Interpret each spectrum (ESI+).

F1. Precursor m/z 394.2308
above 20% of base peak: 394.2305 [C18H33N3NaO5+ (precursor)]
5-20%: 266.1836 [C12H25N3NaO2+]
below 5%: 267.1892 377.2018
What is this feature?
Ion formula C18H33N3NaO5+; adduct and structure open. Estimated probability 0.94. It comes off at 170 s.

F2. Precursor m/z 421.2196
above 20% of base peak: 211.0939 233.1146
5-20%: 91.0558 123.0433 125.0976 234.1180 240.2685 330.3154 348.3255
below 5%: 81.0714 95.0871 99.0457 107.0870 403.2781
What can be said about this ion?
Not annotated. It comes off at 306 s.

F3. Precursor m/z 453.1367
above 20% of base peak: 347.0945 [C12H20NaO10+] 453.1367 [C19H26NaO11+ (precursor)]
5-20%: 285.0944 [C11H18NaO7+] 287.0732 [C10H16NaO8+] 348.0977
below 5%: 123.0435 137.0595 203.0522 210.1491 309.0945 320.1707 329.0842 391.1358 435.2226
Which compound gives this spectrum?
C19H26NaO11+; most likely C19H26O11 as [M+Na]+. No structure assigned. Estimated probability 0.99. It comes off at 177 s.

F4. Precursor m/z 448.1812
above 20% of base peak: 85.0283 [C4H5O2+] 103.0389 [C4H7O3+] 107.0491 [C7H7O+] 127.0389 [C6H7O3+] 145.0494 [C6H9O4+] 163.0600 [C6H11O5+] 307.1020 [C12H19O9+]
5-20%: 87.0440 [C4H7O2+] 97.0284 [C5H5O2+] 109.0283 [C6H5O2+] 271.0810 [C12H15O7+] 299.0551 329.0652 391.1934
What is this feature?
C19H30NO11+; most likely C19H26O11 as [M+NH4]+. No structure assigned. Estimated probability 0.93. It comes off at 177 s.
Candidates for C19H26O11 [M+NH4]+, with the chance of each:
0.11 COc1ccc(OC2OC(COC(=O)CC(C)(O)CC(=O)O)C(O)C(O)C2O)cc1 (in silico)
0.89 not listed

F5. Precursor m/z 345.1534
above 20% of base peak: 155.0701 [C8H11O3+] 173.0807 [C8H13O4+] 217.1068 [C10H17O5+] 345.1554 [C16H25O8+ (precursor)]
5-20%: 55.0545 [C4H7+] 83.0490 [C5H7O+] 101.0597 [C5H9O2+] 111.0439 [C6H7O2+] 129.0545 [C6H9O3+] 156.0735 191.0701 223.1326 [C13H19O3+] 309.2058 313.1068
What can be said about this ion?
Ion formula C16H25O8+; adduct and structure open. Estimated probability 0.99. It comes off at 272 s.

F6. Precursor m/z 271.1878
above 20% of base peak: 271.1877 [C13H28NaO4+ (precursor)]
below 5%: 69.0699 [C5H9+] 81.0698 [C6H9+] 83.0855 [C6H11+] 85.0647 [C5H9O+] 95.0854 [C7H11+] 97.1012 [C7H13+] 109.1011 [C8H13+] 111.1167 [C8H15+] 165.0697 183.0803 211.0751 217.1949 235.2055
Which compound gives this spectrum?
C13H28NaO4+; most likely C13H28O4 as [M+Na]+. No structure assigned. Another ion of the same compound would help confirm this. Estimated probability 0.92. It comes off at 293 s.

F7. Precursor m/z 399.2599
above 20% of base peak: 210.1487 [C12H20NO2+] 337.2117 [C18H29N2O4+ (loss of CH6N2O)] 399.2592 [C19H35N4O5+ (precursor)]
5-20%: 100.1120 [C6H14N+] 111.0440 [C6H7O2+] 128.0705 [C6H10NO2+] 182.1539 [C11H20NO+] 211.1521 227.1752 [C12H23N2O2+] 228.1592 [C12H22NO3+] 255.1700 [C13H23N2O3+] 272.1966 [C13H26N3O3+] 354.2384 [C18H32N3O4+ (loss of CH3NO)] 382.2328 [C19H32N3O5+ (loss of NH3)]
Annotation?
C19H35N4O5+; most likely C19H34N4O5 as [M+H]+. No structure assigned. Estimated probability 0.87. It comes off at 173 s.

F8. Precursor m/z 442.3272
above 20% of base peak: 100.1119 [C6H14N+] 170.1537 [C10H20NO+] 198.1488 [C11H20NO2+] 210.1487 [C12H20NO2+] 228.1592 [C12H22NO3+] 337.2113 424.3166 [C23H42N3O4+ (loss of H2O)] 442.3271 [C23H44N3O5+ (precursor)]
5-20%: 59.0494 [C3H7O+] 123.0440 [C7H7O2+] 182.1540 [C11H20NO+] 245.1859 [C12H25N2O3+] 297.2529 [C17H33N2O2+] 355.2224 [C18H31N2O5+ (loss of C5H13N)]
What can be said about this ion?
C23H44N3O5+; most likely C23H43N3O5 as [M+H]+. No structure assigned. Estimated probability 0.93. It comes off at 247 s.

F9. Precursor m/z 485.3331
above 20% of base peak: 114.0912 [C6H12NO+] 210.1487 [C12H20NO2+] 244.2017 [C12H26N3O2+] 337.2114 [C18H29N2O4+] 485.3327 [C24H45N4O6+ (precursor)]
5-20%: 100.1120 [C6H14N+] 182.1538 [C11H20NO+] 209.1647 [C12H21N2O+] 227.1752 [C12H23N2O2+] 228.1591 [C12H22NO3+] 354.2381 [C18H32N3O4+] 358.2696 [C18H36N3O4+] 467.3219 [C24H43N4O5+ (loss of H2O)] 468.3066 [C24H42N3O6+ (loss of NH3)]
What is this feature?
C24H45N4O6+; most likely C24H44N4O6 as [M+H]+. No structure assigned. Estimated probability 0.98. It comes off at 191 s.

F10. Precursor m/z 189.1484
above 20% of base peak: 55.0545 [C4H7+] 83.0855 [C6H11+] 97.1011 [C7H13+ (loss of C3H8O3)] 107.0855 [C8H11+ (loss of C2H10O3)] 125.0960 [C8H13O+ (loss of C2H8O2)] 149.0232
5-20%: 67.0543 [C5H7+] 69.0336 [C4H5O+] 69.0699 [C5H9+] 79.0542 [C6H7+] 81.0698 [C6H9+] 143.1066 [C8H15O2+ (loss of C2H6O)] 166.0289
below 5%: 126.0993
Identity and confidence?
C10H21O3+; most likely C10H20O3 as [M+H]+. No structure assigned. Estimated probability 0.96. It comes off at 265 s.

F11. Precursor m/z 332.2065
above 20% of base peak: 76.0392 95.0855 [C7H11+] 137.0596 [C8H9O2+] 149.0596 [C9H9O2+] 167.0701 [C9H11O3+] 296.1852 [C16H26NO4+ (loss of 2 H2O)]
5-20%: 85.0647 [C5H9O+] 99.0440 [C5H7O2+] 111.0804 [C7H11O+] 123.0805 [C8H11O+] 163.1115 [C11H15O+] 203.1431 [C14H19O+] 221.1533 [C14H21O2+] 301.1068
What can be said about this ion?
Ion formula probably C16H30NO6+. Estimated probability 0.57. It comes off at 189 s.

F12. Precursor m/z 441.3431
above 20% of base peak: 170.1537 [C10H20NO+] 198.1488 [C11H20NO2+] 210.1487 [C12H20NO2+] 244.2018 [C12H26N3O2+] 297.2534 [C17H33N2O2+] 314.2797 [C17H36N3O2+] 337.2105 424.3165 [C23H42N3O4+ (loss of NH3)] 441.3427 [C23H45N4O4+ (precursor)]
5-20%: 100.1120 [C6H14N+] 182.1538 [C11H20NO+] 209.1648 [C12H21N2O+] 227.1753 [C12H23N2O2+] 354.2378 [C18H32N3O4+ (loss of C5H13N)]
Best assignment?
C23H45N4O4+; most likely C23H44N4O4 as [M+H]+. No structure assigned. Estimated probability 0.97. It comes off at 232 s.

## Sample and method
Source given for the study: built environment
MS platform: Q Exactive
Preparation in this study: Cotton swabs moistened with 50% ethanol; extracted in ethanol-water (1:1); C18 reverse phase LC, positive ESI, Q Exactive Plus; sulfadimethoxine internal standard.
This injection: material: cloth surface swab; method: C18 positive ESI Q Exactive Plus; setting: research building; surface location: floor_lab; extract: 50% ethanol
Data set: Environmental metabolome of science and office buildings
Keywords: built environment
